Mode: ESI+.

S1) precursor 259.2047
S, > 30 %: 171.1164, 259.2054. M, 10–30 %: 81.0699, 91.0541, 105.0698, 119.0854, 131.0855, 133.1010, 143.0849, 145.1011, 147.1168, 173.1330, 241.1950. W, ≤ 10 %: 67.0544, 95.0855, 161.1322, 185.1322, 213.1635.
The ion is C18H27O+. RT = 4.2 min.
Assigned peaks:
m/z 259.2054 C18H27O+ precursor
m/z 241.1950 C18H25+
m/z 213.1635 C16H21+
m/z 185.1322 C14H17+
m/z 173.1330 C13H17+
m/z 171.1164 C13H15+
m/z 161.1322 C12H17+
m/z 147.1168 C11H15+
m/z 145.1011 C11H13+
m/z 143.0849 C11H11+
m/z 133.1010 C10H13+
m/z 131.0855 C10H11+
m/z 119.0854 C9H11+
m/z 105.0698 C8H9+
m/z 95.0855 C7H11+
m/z 91.0541 C7H7+
m/z 81.0699 C6H9+
m/z 67.0544 C5H7+

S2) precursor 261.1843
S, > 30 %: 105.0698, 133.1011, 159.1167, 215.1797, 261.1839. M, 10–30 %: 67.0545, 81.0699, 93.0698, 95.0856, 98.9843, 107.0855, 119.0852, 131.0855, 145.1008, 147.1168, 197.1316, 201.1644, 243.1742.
The ion is C17H25O2+. RT = 4.1 min.
Assigned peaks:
m/z 261.1839 C17H25O2+ precursor
m/z 243.1742 C17H23O+
m/z 215.1797 C16H23+
m/z 201.1644 C15H21+
m/z 197.1316 C15H17+
m/z 159.1167 C12H15+
m/z 147.1168 C11H15+
m/z 145.1008 C11H13+
m/z 133.1011 C10H13+
m/z 131.0855 C10H11+
m/z 119.0852 C9H11+
m/z 107.0855 C8H11+
m/z 105.0698 C8H9+
m/z 95.0856 C7H11+
m/z 93.0698 C7H9+
m/z 81.0699 C6H9+
m/z 67.0545 C5H7+

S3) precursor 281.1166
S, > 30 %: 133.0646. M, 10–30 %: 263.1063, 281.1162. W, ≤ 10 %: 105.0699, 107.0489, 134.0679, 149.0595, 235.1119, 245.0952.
The ion is C18H17O3+. RT = 4.3 min.
Possible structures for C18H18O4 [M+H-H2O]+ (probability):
30% Enterolactone, O=C1OCC(Cc2cccc(O)c2)C1Cc1cccc(O)c1
70% none of these
Assigned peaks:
m/z 281.1162 C18H17O3+ precursor
m/z 263.1063 C18H15O2+
m/z 245.0952 C18H13O+
m/z 149.0595 C9H9O2+
m/z 133.0646 C9H9O+
m/z 107.0489 C7H7O+

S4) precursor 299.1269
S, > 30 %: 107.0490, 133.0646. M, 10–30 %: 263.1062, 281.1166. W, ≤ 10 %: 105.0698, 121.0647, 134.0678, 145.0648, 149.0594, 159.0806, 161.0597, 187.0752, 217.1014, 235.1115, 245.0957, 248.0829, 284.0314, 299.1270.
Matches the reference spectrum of Enterolactone. Formula C18H18O4, ion [M+H]+, structure O=C1OCC(Cc2cccc(O)c2)C1Cc1cccc(O)c1. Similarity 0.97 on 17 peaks. RT = 4.3 min.
Assigned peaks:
m/z 299.1270 C18H19O4+ precursor
m/z 281.1166 C18H17O3+
m/z 263.1062 C18H15O2+
m/z 245.0957 C18H13O+
m/z 235.1115 C17H15O+
m/z 217.1014 C17H13+
m/z 187.0752 C12H11O2+
m/z 161.0597 C10H9O2+
m/z 159.0806 C11H11O+
m/z 149.0594 C9H9O2+
m/z 145.0648 C10H9O+
m/z 133.0646 C9H9O+
m/z 121.0647 C8H9O+
m/z 107.0490 C7H7O+ (piece *Cc1cccc(O)c1)
m/z 105.0698 C8H9+

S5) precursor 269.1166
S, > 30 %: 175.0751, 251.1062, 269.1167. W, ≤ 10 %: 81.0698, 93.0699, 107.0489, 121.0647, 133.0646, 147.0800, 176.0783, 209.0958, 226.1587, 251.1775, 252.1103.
The ion is C17H17O3+. RT = 4.1 min.
Assigned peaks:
m/z 269.1167 C17H17O3+ precursor
m/z 251.1062 C17H15O2+
m/z 175.0751 C11H11O2+
m/z 147.0800 C10H11O+
m/z 133.0646 C9H9O+
m/z 121.0647 C8H9O+
m/z 107.0489 C7H7O+
m/z 93.0699 C7H9+
m/z 81.0698 C6H9+

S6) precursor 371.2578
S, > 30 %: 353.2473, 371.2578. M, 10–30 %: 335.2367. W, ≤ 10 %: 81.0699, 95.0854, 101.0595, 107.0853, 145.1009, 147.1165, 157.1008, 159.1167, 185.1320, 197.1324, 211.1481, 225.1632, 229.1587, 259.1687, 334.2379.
The ion is C24H35O3+. RT = 4.2 min.
Assigned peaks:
m/z 371.2578 C24H35O3+ precursor
m/z 353.2473 C24H33O2+
m/z 335.2367 C24H31O+
m/z 259.1687 C17H23O2+
m/z 229.1587 C16H21O+
m/z 225.1632 C17H21+
m/z 211.1481 C16H19+
m/z 197.1324 C15H17+
m/z 185.1320 C14H17+
m/z 159.1167 C12H15+
m/z 157.1008 C12H13+
m/z 147.1165 C11H15+
m/z 145.1009 C11H13+
m/z 107.0853 C8H11+
m/z 101.0595 C5H9O2+
m/z 95.0854 C7H11+
m/z 81.0699 C6H9+

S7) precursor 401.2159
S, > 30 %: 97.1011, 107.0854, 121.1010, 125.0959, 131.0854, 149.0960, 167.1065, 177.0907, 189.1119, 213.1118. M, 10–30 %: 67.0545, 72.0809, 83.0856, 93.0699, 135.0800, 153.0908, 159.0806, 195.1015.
Likely formula C20H32O8 ([M+H]+, ion C20H33O8+). RT = 4.2 min.
Assigned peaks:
m/z 213.1118 C11H17O4+
m/z 195.1015 C11H15O3+
m/z 189.1119 C9H17O4+
m/z 177.0907 C11H13O2+
m/z 167.1065 C10H15O2+
m/z 159.0806 C11H11O+
m/z 153.0908 C9H13O2+
m/z 149.0960 C10H13O+
m/z 135.0800 C9H11O+
m/z 131.0854 C10H11+
m/z 125.0959 C8H13O+
m/z 121.1010 C9H13+
m/z 107.0854 C8H11+
m/z 97.1011 C7H13+
m/z 93.0699 C7H9+
m/z 83.0856 C6H11+
m/z 67.0545 C5H7+

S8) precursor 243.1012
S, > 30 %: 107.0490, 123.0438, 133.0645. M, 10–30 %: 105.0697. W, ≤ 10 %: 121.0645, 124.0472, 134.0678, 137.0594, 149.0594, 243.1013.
[M+H]+, C15H14O3, Oc1ccc(C2COc3cc(O)ccc3C2)cc1, Equol [level 2]. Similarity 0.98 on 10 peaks. RT = 4.2 min.
Assigned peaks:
m/z 243.1013 C15H15O3+ precursor
m/z 149.0594 C9H9O2+ (piece *C1COc2cc(O)ccc2C1)
m/z 137.0594 C8H9O2+
m/z 133.0645 C9H9O+
m/z 123.0438 C7H7O2+
m/z 121.0645 C8H9O+
m/z 107.0490 C7H7O+ hydroxybenzyl
m/z 105.0697 C8H9+

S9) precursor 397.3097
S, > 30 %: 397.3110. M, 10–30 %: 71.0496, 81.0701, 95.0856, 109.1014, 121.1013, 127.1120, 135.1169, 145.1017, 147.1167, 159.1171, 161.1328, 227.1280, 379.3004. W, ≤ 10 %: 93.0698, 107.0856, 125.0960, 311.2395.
The ion is C27H41O2+. RT = 4.3 min.
Possible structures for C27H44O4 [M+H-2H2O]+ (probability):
7% Calcitetrol, C=C1C(=CC=C2CCCC3(C)C2CCC3C(C)CCC(O)C(C)(C)O)CC(O)CC1O
3% CC(CCC(O)C(C)(C)O)C1CCC2C3C(=O)CC4CC(=O)CCC4(C)C3CCC12C
90% none of these
Assigned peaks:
m/z 397.3110 C27H41O2+ precursor
m/z 379.3004 C27H39O+
m/z 161.1328 C12H17+
m/z 159.1171 C12H15+
m/z 147.1167 C11H15+
m/z 145.1017 C11H13+
m/z 135.1169 C10H15+
m/z 127.1120 C8H15O+
m/z 125.0960 C8H13O+
m/z 121.1013 C9H13+
m/z 109.1014 C8H13+
m/z 107.0856 C8H11+
m/z 95.0856 C7H11+
m/z 93.0698 C7H9+
m/z 81.0701 C6H9+
m/z 71.0496 C4H7O+

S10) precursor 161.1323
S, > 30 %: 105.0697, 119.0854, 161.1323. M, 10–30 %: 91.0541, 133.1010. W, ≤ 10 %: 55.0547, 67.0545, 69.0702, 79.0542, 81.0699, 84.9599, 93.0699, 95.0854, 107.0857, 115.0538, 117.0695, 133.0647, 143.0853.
The ion is C12H17+. RT = 4.2 min.
Assigned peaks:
m/z 161.1323 C12H17+ precursor
m/z 133.1010 C10H13+
m/z 119.0854 C9H11+
m/z 105.0697 C8H9+
m/z 93.0699 C7H9+
m/z 91.0541 C7H7+
m/z 81.0699 C6H9+
m/z 79.0542 C6H7+
m/z 69.0702 C5H9+
m/z 67.0545 C5H7+
m/z 55.0547 C4H7+

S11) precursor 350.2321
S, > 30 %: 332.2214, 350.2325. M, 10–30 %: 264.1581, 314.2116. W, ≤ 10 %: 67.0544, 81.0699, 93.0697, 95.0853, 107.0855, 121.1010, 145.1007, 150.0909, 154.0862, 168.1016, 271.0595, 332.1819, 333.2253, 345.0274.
The ion is C20H32NO4+. RT = 4.1 min.
Assigned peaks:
m/z 350.2325 C20H32NO4+ precursor
m/z 332.2214 C20H30NO3+
m/z 314.2116 C20H28NO2+
m/z 264.1581 C15H22NO3+
m/z 168.1016 C9H14NO2+
m/z 150.0909 C9H12NO+
m/z 121.1010 C9H13+
m/z 107.0855 C8H11+
m/z 93.0697 C7H9+

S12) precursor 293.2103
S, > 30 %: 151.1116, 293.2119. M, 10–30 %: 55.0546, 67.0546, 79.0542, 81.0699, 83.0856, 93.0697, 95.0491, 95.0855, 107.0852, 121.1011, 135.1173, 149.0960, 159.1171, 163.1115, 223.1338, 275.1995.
The ion is C18H29O3+. RT = 4.1 min.
Assigned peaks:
m/z 293.2119 C18H29O3+ precursor
m/z 275.1995 C18H27O2+
m/z 163.1115 C11H15O+
m/z 159.1171 C12H15+
m/z 151.1116 C10H15O+
m/z 149.0960 C10H13O+
m/z 135.1173 C10H15+
m/z 121.1011 C9H13+
m/z 107.0852 C8H11+
m/z 95.0855 C7H11+
m/z 95.0491 C6H7O+
m/z 93.0697 C7H9+
m/z 83.0856 C6H11+
m/z 81.0699 C6H9+
m/z 79.0542 C6H7+
m/z 67.0546 C5H7+
m/z 55.0546 C4H7+

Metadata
Sample origin: Mus musculus
Mass spectrometer: Q Exactive
Preparation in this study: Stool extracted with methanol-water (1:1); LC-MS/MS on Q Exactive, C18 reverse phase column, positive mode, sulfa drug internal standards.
Latitude and longitude as deposited: 42.06 N, 87.67 W
Time: pre sleep deprivation
Sleep: ad libitum
Extract: methanol-water (1:1)
Method: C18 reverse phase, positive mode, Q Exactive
Strain: C57BL/6N
Treatment: MV
Material: stool
Project: ONR Primary - Stool
Accession: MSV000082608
